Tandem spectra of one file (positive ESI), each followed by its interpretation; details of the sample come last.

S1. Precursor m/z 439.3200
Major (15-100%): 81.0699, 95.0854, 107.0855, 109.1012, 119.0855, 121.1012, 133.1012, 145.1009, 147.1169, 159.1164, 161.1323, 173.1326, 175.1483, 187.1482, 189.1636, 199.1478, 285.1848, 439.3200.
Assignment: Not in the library, but it fragments like 3-Hydroxy-11-ursen-28,13-olide (CC1CCC23CCC4(C)C5(C)CCC6C(C)(C)C(O)CCC6(C)C5C=CC4(OC2=O)C3C1C) offset by -16.0313 = -CH4. Formula C29H42O3, [M+H]+. Treat the relationship as a lead only. Retention time: 5.9 min.
Peak formulas, by exact mass: 439.3200 C29H43O3+ (precursor); 199.1478 C15H19+; 189.1636 C14H21+; 187.1482 C14H19+; 175.1483 C13H19+; 173.1326 C13H17+; 161.1323 C12H17+; 159.1164 C12H15+; 147.1169 C11H15+; 145.1009 C11H13+; 133.1012 C10H13+; 121.1012 C9H13+; 119.0855 C9H11+; 109.1012 C8H13+; 107.0855 C8H11+; 95.0854 C7H11+; 81.0699 C6H9+

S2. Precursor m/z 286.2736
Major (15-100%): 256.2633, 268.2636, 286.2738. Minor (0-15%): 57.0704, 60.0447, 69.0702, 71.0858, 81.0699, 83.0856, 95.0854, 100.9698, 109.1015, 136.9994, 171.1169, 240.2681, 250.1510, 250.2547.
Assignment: C17H36NO2+; most likely C17H35NO2 as [M+H]+. No structure assigned. (p = 0.71). Retention time: 6.0 min.
Ranked candidates for C17H35NO2 [M+H]+: 14% 3-dehydro-15-methylhexadecasphinganine, CC(C)CCCCCCCCCCCC(=O)C(N)CO; 4% 2-amino-1-hydroxyheptadecan-3-one, CCCCCCCCCCCCCCC(=O)C(N)CO; 82% none of these
Peak formulas, by exact mass: 286.2738 C17H36NO2+ (precursor); 268.2636 C17H34NO+; 256.2633 C16H34NO+; 240.2681 C16H34N+; 109.1015 C8H13+; 95.0854 C7H11+; 83.0856 C6H11+; 81.0699 C6H9+; 71.0858 C5H11+; 69.0702 C5H9+; 60.0447 C2H6NO+; 57.0704 C4H9+

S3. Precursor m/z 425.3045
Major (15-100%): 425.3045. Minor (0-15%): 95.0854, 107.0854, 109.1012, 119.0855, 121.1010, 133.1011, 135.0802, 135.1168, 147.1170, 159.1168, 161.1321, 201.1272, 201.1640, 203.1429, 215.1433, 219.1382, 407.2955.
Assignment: Ion formula C28H41O3+; adduct and structure open. (p = 0.99). Retention time: 5.9 min.
Peak formulas, by exact mass: 425.3045 C28H41O3+ (precursor); 407.2955 C28H39O2+; 219.1382 C14H19O2+; 215.1433 C15H19O+; 203.1429 C14H19O+; 201.1640 C15H21+; 201.1272 C14H17O+; 161.1321 C12H17+; 159.1168 C12H15+; 147.1170 C11H15+; 135.1168 C10H15+; 135.0802 C9H11O+; 133.1011 C10H13+; 121.1010 C9H13+; 119.0855 C9H11+; 109.1012 C8H13+; 107.0854 C8H11+; 95.0854 C7H11+

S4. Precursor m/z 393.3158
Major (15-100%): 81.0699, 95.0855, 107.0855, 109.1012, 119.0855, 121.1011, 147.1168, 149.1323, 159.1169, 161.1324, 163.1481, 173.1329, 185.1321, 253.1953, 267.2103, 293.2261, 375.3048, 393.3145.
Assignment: Ion formula C28H41O+; adduct and structure open. (p = 0.90). Retention time: 6.1 min.
Peak formulas, by exact mass: 393.3145 C28H41O+ (precursor); 375.3048 C28H39+; 293.2261 C22H29+; 267.2103 C20H27+; 253.1953 C19H25+; 185.1321 C14H17+; 173.1329 C13H17+; 163.1481 C12H19+; 161.1324 C12H17+; 159.1169 C12H15+; 149.1323 C11H17+; 147.1168 C11H15+; 121.1011 C9H13+; 119.0855 C9H11+; 109.1012 C8H13+; 107.0855 C8H11+; 95.0855 C7H11+; 81.0699 C6H9+

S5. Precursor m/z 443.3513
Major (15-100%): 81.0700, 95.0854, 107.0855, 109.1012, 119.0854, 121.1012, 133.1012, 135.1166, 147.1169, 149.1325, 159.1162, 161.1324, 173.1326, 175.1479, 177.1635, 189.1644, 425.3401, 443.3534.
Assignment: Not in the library, but it fragments like 22-Hydoxy-2-hopen-1-one (CC(C)(O)C1CCC2(C)C1CCC1(C)C2CCC2C3(C)C(=O)C=CC(C)(C)C3CCC21C) offset by +1.9793 = +O -CH2. So [M+H]+ of C29H46O3. The link is tentative. Retention time: 6.4 min.
Peak formulas, by exact mass: 443.3534 C29H47O3+ (precursor); 425.3401 C29H45O2+; 189.1644 C14H21+; 177.1635 C13H21+; 175.1479 C13H19+; 173.1326 C13H17+; 161.1324 C12H17+; 159.1162 C12H15+; 149.1325 C11H17+; 147.1169 C11H15+; 135.1166 C10H15+; 133.1012 C10H13+; 121.1012 C9H13+; 119.0854 C9H11+; 109.1012 C8H13+; 107.0855 C8H11+; 95.0854 C7H11+; 81.0700 C6H9+

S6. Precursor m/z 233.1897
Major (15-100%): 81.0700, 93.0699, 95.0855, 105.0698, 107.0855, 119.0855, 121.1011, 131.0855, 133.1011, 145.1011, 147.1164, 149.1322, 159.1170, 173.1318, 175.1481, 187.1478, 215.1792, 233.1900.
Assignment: Ion formula C16H25O+; adduct and structure open. (p = 1.00). Retention time: 6.4 min.
Peak formulas, by exact mass: 233.1900 C16H25O+ (precursor); 215.1792 C16H23+; 187.1478 C14H19+; 175.1481 C13H19+; 173.1318 C13H17+; 159.1170 C12H15+; 149.1322 C11H17+; 147.1164 C11H15+; 145.1011 C11H13+; 133.1011 C10H13+; 131.0855 C10H11+; 121.1011 C9H13+; 119.0855 C9H11+; 107.0855 C8H11+; 105.0698 C8H9+; 95.0855 C7H11+; 93.0699 C7H9+; 81.0700 C6H9+

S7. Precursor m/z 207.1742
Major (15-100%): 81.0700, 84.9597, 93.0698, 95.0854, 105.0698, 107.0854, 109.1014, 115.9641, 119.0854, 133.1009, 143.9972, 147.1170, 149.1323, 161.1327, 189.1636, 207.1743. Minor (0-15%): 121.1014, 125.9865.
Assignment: Ion formula C14H23O+; adduct and structure open. (p = 1.00). Retention time: 6.2 min.
Peak formulas, by exact mass: 207.1743 C14H23O+ (precursor); 189.1636 C14H21+; 161.1327 C12H17+; 149.1323 C11H17+; 147.1170 C11H15+; 133.1009 C10H13+; 121.1014 C9H13+; 119.0854 C9H11+; 109.1014 C8H13+; 107.0854 C8H11+; 105.0698 C8H9+; 95.0854 C7H11+; 93.0698 C7H9+; 81.0700 C6H9+

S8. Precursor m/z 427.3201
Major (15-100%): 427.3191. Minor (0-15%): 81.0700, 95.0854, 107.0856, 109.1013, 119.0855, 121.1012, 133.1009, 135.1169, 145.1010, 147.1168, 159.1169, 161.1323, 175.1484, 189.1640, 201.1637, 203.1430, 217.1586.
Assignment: C28H43O3+; most likely C28H42O3 as [M+H]+. No structure assigned. (p = 0.86). Retention time: 6.5 min.
Peak formulas, by exact mass: 427.3191 C28H43O3+ (precursor); 217.1586 C15H21O+; 203.1430 C14H19O+; 201.1637 C15H21+; 189.1640 C14H21+; 175.1484 C13H19+; 161.1323 C12H17+; 159.1169 C12H15+; 147.1168 C11H15+; 145.1010 C11H13+; 135.1169 C10H15+; 133.1009 C10H13+; 121.1012 C9H13+; 119.0855 C9H11+; 109.1013 C8H13+; 107.0856 C8H11+; 95.0854 C7H11+; 81.0700 C6H9+

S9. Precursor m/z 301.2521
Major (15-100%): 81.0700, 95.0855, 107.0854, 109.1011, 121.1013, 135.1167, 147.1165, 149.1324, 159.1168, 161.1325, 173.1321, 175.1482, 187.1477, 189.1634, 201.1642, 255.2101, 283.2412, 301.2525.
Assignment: Ion formula C21H33O+; adduct and structure open. Class: Steroids and steroid derivatives. (p = 1.00). Retention time: 6.2 min.
Peak formulas, by exact mass: 301.2525 C21H33O+ (precursor); 283.2412 C21H31+; 255.2101 C19H27+; 201.1642 C15H21+; 189.1634 C14H21+; 187.1477 C14H19+; 175.1482 C13H19+; 173.1321 C13H17+; 161.1325 C12H17+; 159.1168 C12H15+; 149.1324 C11H17+; 147.1165 C11H15+; 135.1167 C10H15+; 121.1013 C9H13+; 109.1011 C8H13+; 107.0854 C8H11+; 95.0855 C7H11+; 81.0700 C6H9+

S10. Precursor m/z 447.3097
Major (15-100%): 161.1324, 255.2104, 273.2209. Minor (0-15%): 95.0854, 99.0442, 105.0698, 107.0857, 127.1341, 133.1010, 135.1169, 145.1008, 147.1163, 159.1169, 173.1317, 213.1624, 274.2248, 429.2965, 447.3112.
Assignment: Ion formula C27H43O5+; adduct and structure open. (p = 1.00). Retention time: 6.3 min.
Peak formulas, by exact mass: 447.3112 C27H43O5+ (precursor); 273.2209 C19H29O+; 255.2104 C19H27+; 161.1324 C12H17+; 159.1169 C12H15+; 147.1163 C11H15+; 107.0857 C8H11+; 99.0442 C5H7O2+

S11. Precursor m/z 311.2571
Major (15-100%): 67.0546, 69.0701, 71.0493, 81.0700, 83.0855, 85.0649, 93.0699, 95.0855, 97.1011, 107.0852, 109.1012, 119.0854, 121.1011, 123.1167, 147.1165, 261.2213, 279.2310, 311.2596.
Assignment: Ion formula C19H35O3+; adduct and structure open. Class: Fatty Acyls. (p = 1.00). Retention time: 6.2 min.
Peak formulas, by exact mass: 311.2596 C19H35O3+ (precursor); 279.2310 C18H31O2+; 261.2213 C18H29O+; 147.1165 C11H15+; 123.1167 C9H15+; 121.1011 C9H13+; 119.0854 C9H11+; 109.1012 C8H13+; 107.0852 C8H11+; 97.1011 C7H13+; 95.0855 C7H11+; 93.0699 C7H9+; 85.0649 C5H9O+; 83.0855 C6H11+; 81.0700 C6H9+; 71.0493 C4H7O+; 69.0701 C5H9+; 67.0546 C5H7+

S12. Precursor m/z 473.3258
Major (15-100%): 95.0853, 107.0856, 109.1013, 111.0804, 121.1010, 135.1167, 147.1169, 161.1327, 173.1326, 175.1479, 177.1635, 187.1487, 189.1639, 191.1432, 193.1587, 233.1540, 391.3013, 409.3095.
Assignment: C29H45O5+; most likely C29H44O5 as [M+H]+. No structure assigned. Class: Prenol lipids. (p = 0.95). Retention time: 6.2 min.
Peak formulas, by exact mass: 409.3095 C28H41O2+; 391.3013 C28H39O+; 233.1540 C15H21O2+; 193.1587 C13H21O+; 191.1432 C13H19O+; 189.1639 C14H21+; 187.1487 C14H19+; 177.1635 C13H21+; 175.1479 C13H19+; 173.1326 C13H17+; 161.1327 C12H17+; 147.1169 C11H15+; 135.1167 C10H15+; 121.1010 C9H13+; 111.0804 C7H11O+; 109.1013 C8H13+; 107.0856 C8H11+; 95.0853 C7H11+

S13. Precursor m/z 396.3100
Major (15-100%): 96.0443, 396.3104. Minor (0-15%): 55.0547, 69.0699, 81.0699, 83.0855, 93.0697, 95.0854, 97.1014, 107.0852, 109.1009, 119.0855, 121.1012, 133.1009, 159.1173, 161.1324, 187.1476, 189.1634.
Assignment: Best ion formula, uncertain: C23H42NO4+. (p = 0.54). Retention time: 6.1 min.
Peak formulas, by exact mass: 396.3104 C23H42NO4+ (precursor); 187.1476 C14H19+; 133.1009 C10H13+; 121.1012 C9H13+; 119.0855 C9H11+; 107.0852 C8H11+; 97.1014 C7H13+; 96.0443 C5H6NO+; 95.0854 C7H11+; 81.0699 C6H9+; 69.0699 C5H9+

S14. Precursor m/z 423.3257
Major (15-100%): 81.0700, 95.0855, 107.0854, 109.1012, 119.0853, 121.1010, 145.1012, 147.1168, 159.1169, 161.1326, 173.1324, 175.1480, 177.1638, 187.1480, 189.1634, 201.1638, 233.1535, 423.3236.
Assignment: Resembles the [M+H-H2O]+ spectrum of Ursolic acid (CC1CCC2(C(=O)O)CCC3(C)C(=CCC4C5(C)CCC(O)C(C)(C)C5CCC43C)C2C1C, m/z 439.3571); the precursor differs by -CH4. Ion formula C29H43O2+. Treat the relationship as a lead only. Retention time: 6.5 min.
Peak formulas, by exact mass: 423.3236 C29H43O2+ (precursor); 233.1535 C15H21O2+; 201.1638 C15H21+; 189.1634 C14H21+; 187.1480 C14H19+; 177.1638 C13H21+; 175.1480 C13H19+; 173.1324 C13H17+; 161.1326 C12H17+; 159.1169 C12H15+; 147.1168 C11H15+; 145.1012 C11H13+; 121.1010 C9H13+; 119.0853 C9H11+; 109.1012 C8H13+; 107.0854 C8H11+; 95.0855 C7H11+; 81.0700 C6H9+

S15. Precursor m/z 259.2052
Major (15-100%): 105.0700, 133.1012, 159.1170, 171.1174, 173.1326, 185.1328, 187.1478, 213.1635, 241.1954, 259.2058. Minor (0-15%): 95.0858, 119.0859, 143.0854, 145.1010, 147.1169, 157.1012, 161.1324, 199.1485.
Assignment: Ion formula C18H27O+; adduct and structure open. Class: Fatty Acyls. (p = 1.00). Retention time: 6.4 min.
Peak formulas, by exact mass: 259.2058 C18H27O+ (precursor); 241.1954 C18H25+; 213.1635 C16H21+; 199.1485 C15H19+; 187.1478 C14H19+; 185.1328 C14H17+; 173.1326 C13H17+; 171.1174 C13H15+; 161.1324 C12H17+; 159.1170 C12H15+; 157.1012 C12H13+; 147.1169 C11H15+; 145.1010 C11H13+; 143.0854 C11H11+; 133.1012 C10H13+; 119.0859 C9H11+; 105.0700 C8H9+; 95.0858 C7H11+

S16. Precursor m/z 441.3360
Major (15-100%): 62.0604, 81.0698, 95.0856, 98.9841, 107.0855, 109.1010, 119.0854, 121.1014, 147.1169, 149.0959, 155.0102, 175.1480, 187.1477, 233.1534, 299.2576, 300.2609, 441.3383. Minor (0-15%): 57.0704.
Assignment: Ion formula C29H45O3+; adduct and structure open. (p = 0.99). Retention time: 5.9 min.
Peak formulas, by exact mass: 441.3383 C29H45O3+ (precursor); 299.2576 C18H35O3+; 233.1534 C15H21O2+; 187.1477 C14H19+; 175.1480 C13H19+; 149.0959 C10H13O+; 147.1169 C11H15+; 121.1014 C9H13+; 119.0854 C9H11+; 109.1010 C8H13+; 107.0855 C8H11+; 95.0856 C7H11+; 81.0698 C6H9+; 57.0704 C4H9+

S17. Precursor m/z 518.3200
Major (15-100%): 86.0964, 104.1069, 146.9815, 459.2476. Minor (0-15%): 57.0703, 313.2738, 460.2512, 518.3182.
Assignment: LPC 16:0, C24H50NO7P, [M+Na]+ (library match). Class: lysophosphatidylcholine. Retention time: 6.2 min.
Peak formulas, by exact mass: 518.3182 C24H50NNaO7P+ (precursor); 459.2476 C21H41NaO7P+; 313.2738 C19H37O3+; 146.9815 C2H5NaO4P+; 104.1069 C5H14NO+; 86.0964 C5H12N+; 57.0703 C4H9+

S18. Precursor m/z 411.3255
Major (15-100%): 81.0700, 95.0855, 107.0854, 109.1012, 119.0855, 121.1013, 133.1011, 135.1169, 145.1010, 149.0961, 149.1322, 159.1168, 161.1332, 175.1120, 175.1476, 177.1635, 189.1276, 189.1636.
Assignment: Ion formula C28H43O2+; adduct and structure open. (p = 0.99). Retention time: 6.4 min.
Peak formulas, by exact mass: 189.1636 C14H21+; 189.1276 C13H17O+; 177.1635 C13H21+; 175.1476 C13H19+; 175.1120 C12H15O+; 161.1332 C12H17+; 159.1168 C12H15+; 149.1322 C11H17+; 149.0961 C10H13O+; 145.1010 C11H13+; 135.1169 C10H15+; 133.1011 C10H13+; 121.1013 C9H13+; 119.0855 C9H11+; 109.1012 C8H13+; 107.0854 C8H11+; 95.0855 C7H11+; 81.0700 C6H9+

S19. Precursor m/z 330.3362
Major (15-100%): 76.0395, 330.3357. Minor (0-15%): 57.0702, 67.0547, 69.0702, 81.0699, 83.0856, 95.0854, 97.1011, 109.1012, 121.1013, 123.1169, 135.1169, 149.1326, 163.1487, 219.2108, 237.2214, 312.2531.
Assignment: Ion formula C20H44NO2+; adduct and structure open. (p = 0.92). Retention time: 6.4 min.
Peak formulas, by exact mass: 330.3357 C20H44NO2+ (precursor); 163.1487 C12H19+; 149.1326 C11H17+; 121.1013 C9H13+; 109.1012 C8H13+; 97.1011 C7H13+; 95.0854 C7H11+; 83.0856 C6H11+; 81.0699 C6H9+; 69.0702 C5H9+

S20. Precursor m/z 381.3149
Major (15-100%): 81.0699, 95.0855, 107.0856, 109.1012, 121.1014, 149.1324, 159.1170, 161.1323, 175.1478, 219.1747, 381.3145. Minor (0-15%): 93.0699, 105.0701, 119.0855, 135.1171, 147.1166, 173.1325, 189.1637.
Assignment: Ion formula C27H41O+; adduct and structure open. (p = 0.99). Retention time: 6.2 min.
Peak formulas, by exact mass: 381.3145 C27H41O+ (precursor); 219.1747 C15H23O+; 189.1637 C14H21+; 175.1478 C13H19+; 173.1325 C13H17+; 161.1323 C12H17+; 159.1170 C12H15+; 149.1324 C11H17+; 147.1166 C11H15+; 135.1171 C10H15+; 121.1014 C9H13+; 119.0855 C9H11+; 109.1012 C8H13+; 107.0856 C8H11+; 105.0701 C8H9+; 95.0855 C7H11+; 93.0699 C7H9+; 81.0699 C6H9+

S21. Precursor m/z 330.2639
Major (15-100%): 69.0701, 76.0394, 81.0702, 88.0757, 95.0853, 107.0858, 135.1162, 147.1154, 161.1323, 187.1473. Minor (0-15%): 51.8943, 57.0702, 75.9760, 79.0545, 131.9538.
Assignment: C18H36NO4+; most likely C18H35NO4 as [M+H]+. No structure assigned. Class: Carboxylic acids and derivatives. (p = 0.94). Retention time: 6.5 min.
Ranked candidates for C18H35NO4 [M+H]+: 9% 3-hydroxyhexadecanoyl glycine, CCCCCCCCCCCCCC(O)CC(=O)NCC(=O)O; 7% O=C(O)CNC(=O)CCCCCCCCCCCCCCCO (in silico); 6% CCCCCCC(O)CCCCCCCCC(=O)NCC(=O)O (in silico); 78% none of these
Peak formulas, by exact mass: 161.1323 C12H17+; 135.1162 C10H15+; 107.0858 C8H11+; 95.0853 C7H11+; 88.0757 C4H10NO+; 81.0702 C6H9+; 79.0545 C6H7+; 76.0394 C2H6NO2+; 69.0701 C5H9+; 57.0702 C4H9+

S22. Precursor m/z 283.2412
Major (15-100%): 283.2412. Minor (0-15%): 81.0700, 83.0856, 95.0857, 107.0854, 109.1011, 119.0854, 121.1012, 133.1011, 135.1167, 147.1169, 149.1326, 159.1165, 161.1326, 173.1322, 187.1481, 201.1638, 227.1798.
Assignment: Ion formula C21H31+; adduct and structure open. (p = 0.95). Retention time: 6.2 min.
Ranked candidates for C21H34O2 [M+H-2H2O]+: 16% C=CC1CCC2C3C(O)CC4CC(O)CCC4(C)C3CCC12C; 9% C=CC1CCC2C3CCC4CC(O)CCC4(C)C3CC(O)C12C; 75% none of these
Peak formulas, by exact mass: 283.2412 C21H31+ (precursor); 227.1798 C17H23+; 201.1638 C15H21+; 187.1481 C14H19+; 173.1322 C13H17+; 161.1326 C12H17+; 159.1165 C12H15+; 149.1326 C11H17+; 147.1169 C11H15+; 135.1167 C10H15+; 133.1011 C10H13+; 121.1012 C9H13+; 119.0854 C9H11+; 109.1011 C8H13+; 107.0854 C8H11+; 95.0857 C7H11+; 83.0856 C6H11+; 81.0700 C6H9+

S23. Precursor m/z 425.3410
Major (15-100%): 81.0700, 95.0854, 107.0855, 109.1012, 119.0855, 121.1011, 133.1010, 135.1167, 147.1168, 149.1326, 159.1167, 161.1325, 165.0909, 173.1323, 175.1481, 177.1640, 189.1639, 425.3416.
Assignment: Ion formula C29H45O2+; adduct and structure open. (p = 1.00). Retention time: 6.4 min.
Peak formulas, by exact mass: 425.3416 C29H45O2+ (precursor); 189.1639 C14H21+; 177.1640 C13H21+; 175.1481 C13H19+; 173.1323 C13H17+; 165.0909 C10H13O2+; 161.1325 C12H17+; 159.1167 C12H15+; 149.1326 C11H17+; 147.1168 C11H15+; 135.1167 C10H15+; 133.1010 C10H13+; 121.1011 C9H13+; 119.0855 C9H11+; 109.1012 C8H13+; 107.0855 C8H11+; 95.0854 C7H11+; 81.0700 C6H9+

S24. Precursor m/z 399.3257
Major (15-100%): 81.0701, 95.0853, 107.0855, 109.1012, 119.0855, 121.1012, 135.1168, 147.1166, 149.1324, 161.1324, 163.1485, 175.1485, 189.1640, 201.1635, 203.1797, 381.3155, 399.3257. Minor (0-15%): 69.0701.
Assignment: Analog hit: 24(S)-hydroxycholesterol | CC(C)C(O)CCC(C)C1CCC2C3CC=C4CC(O)CCC4(C)C3CCC12C | [M+H-H2O]+ | delta +13.9793 | +O -H2. Ion formula C27H43O2+. Reads as CH2 oxidized to a carbonyl. The link is tentative. Retention time: 6.2 min.
Peak formulas, by exact mass: 399.3257 C27H43O2+ (precursor); 381.3155 C27H41O+; 203.1797 C15H23+; 201.1635 C15H21+; 189.1640 C14H21+; 175.1485 C13H19+; 163.1485 C12H19+; 161.1324 C12H17+; 149.1324 C11H17+; 147.1166 C11H15+; 135.1168 C10H15+; 121.1012 C9H13+; 119.0855 C9H11+; 109.1012 C8H13+; 107.0855 C8H11+; 95.0853 C7H11+; 81.0701 C6H9+; 69.0701 C5H9+

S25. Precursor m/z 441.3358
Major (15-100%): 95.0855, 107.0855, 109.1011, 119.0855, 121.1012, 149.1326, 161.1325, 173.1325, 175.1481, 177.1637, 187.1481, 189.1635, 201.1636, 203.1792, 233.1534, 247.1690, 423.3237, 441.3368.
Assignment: Ion formula C29H45O3+; adduct and structure open. Class: Prenol lipids. (p = 1.00). Retention time: 6.5 min.
Peak formulas, by exact mass: 441.3368 C29H45O3+ (precursor); 423.3237 C29H43O2+; 247.1690 C16H23O2+; 233.1534 C15H21O2+; 203.1792 C15H23+; 201.1636 C15H21+; 189.1635 C14H21+; 187.1481 C14H19+; 177.1637 C13H21+; 175.1481 C13H19+; 173.1325 C13H17+; 161.1325 C12H17+; 149.1326 C11H17+; 121.1012 C9H13+; 119.0855 C9H11+; 109.1011 C8H13+; 107.0855 C8H11+; 95.0855 C7H11+

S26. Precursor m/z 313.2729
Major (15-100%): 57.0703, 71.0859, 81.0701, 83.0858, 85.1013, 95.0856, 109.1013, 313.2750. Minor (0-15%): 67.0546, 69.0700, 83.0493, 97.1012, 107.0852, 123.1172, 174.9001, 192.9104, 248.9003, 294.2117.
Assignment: Ion formula C19H37O3+; adduct and structure open. Class: Glycerolipids. (p = 1.00). Retention time: 6.0 min.
Peak formulas, by exact mass: 313.2750 C19H37O3+ (precursor); 123.1172 C9H15+; 109.1013 C8H13+; 107.0852 C8H11+; 97.1012 C7H13+; 95.0856 C7H11+; 85.1013 C6H13+; 83.0858 C6H11+; 83.0493 C5H7O+; 81.0701 C6H9+; 71.0859 C5H11+; 69.0700 C5H9+; 67.0546 C5H7+; 57.0703 C4H9+

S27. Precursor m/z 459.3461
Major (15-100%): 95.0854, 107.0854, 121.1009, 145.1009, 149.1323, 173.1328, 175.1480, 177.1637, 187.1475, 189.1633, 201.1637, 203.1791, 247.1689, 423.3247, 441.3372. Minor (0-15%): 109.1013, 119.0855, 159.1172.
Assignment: C29H47O4+; most likely C29H46O4 as [M+H]+. No structure assigned. Class: Prenol lipids. (p = 0.97). Retention time: 6.5 min.
Peak formulas, by exact mass: 441.3372 C29H45O3+; 423.3247 C29H43O2+; 247.1689 C16H23O2+; 203.1791 C15H23+; 201.1637 C15H21+; 189.1633 C14H21+; 187.1475 C14H19+; 177.1637 C13H21+; 175.1480 C13H19+; 173.1328 C13H17+; 159.1172 C12H15+; 149.1323 C11H17+; 145.1009 C11H13+; 121.1009 C9H13+; 119.0855 C9H11+; 109.1013 C8H13+; 107.0854 C8H11+; 95.0854 C7H11+

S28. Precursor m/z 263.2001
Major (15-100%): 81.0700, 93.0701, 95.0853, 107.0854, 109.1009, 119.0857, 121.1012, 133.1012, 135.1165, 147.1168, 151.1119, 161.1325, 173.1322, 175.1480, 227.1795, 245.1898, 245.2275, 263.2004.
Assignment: Ion formula C17H27O2+; adduct and structure open. (p = 1.00). Retention time: 6.2 min.
Peak formulas, by exact mass: 263.2004 C17H27O2+ (precursor); 245.1898 C17H25O+; 227.1795 C17H23+; 175.1480 C13H19+; 173.1322 C13H17+; 161.1325 C12H17+; 151.1119 C10H15O+; 147.1168 C11H15+; 135.1165 C10H15+; 133.1012 C10H13+; 121.1012 C9H13+; 119.0857 C9H11+; 109.1009 C8H13+; 107.0854 C8H11+; 95.0853 C7H11+; 93.0701 C7H9+; 81.0700 C6H9+

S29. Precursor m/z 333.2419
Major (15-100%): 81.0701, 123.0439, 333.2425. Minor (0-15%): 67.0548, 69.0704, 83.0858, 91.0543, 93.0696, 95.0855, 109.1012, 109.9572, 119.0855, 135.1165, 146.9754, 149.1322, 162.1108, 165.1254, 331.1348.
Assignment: Ion formula C21H33O3+; adduct and structure open. (p = 0.99). Retention time: 6.3 min.
Peak formulas, by exact mass: 333.2425 C21H33O3+ (precursor); 149.1322 C11H17+; 135.1165 C10H15+; 123.0439 C7H7O2+; 119.0855 C9H11+; 109.1012 C8H13+; 95.0855 C7H11+; 93.0696 C7H9+; 91.0543 C7H7+; 83.0858 C6H11+; 81.0701 C6H9+; 69.0704 C5H9+; 67.0548 C5H7+

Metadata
Sample origin: Mus musculus
Acquired on: Q Exactive
Preparation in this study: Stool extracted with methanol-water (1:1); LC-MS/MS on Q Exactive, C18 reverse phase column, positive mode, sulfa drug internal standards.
Extract: methanol-water (1:1)
Treatment: MV
Method: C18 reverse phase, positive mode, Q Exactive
Sleep: sleep deprivation
Latitude and longitude as deposited: 42.06 N, 87.67 W
Time: post stress
Strain: C57BL/6N
Material: stool
Data set: ONR Primary - Stool
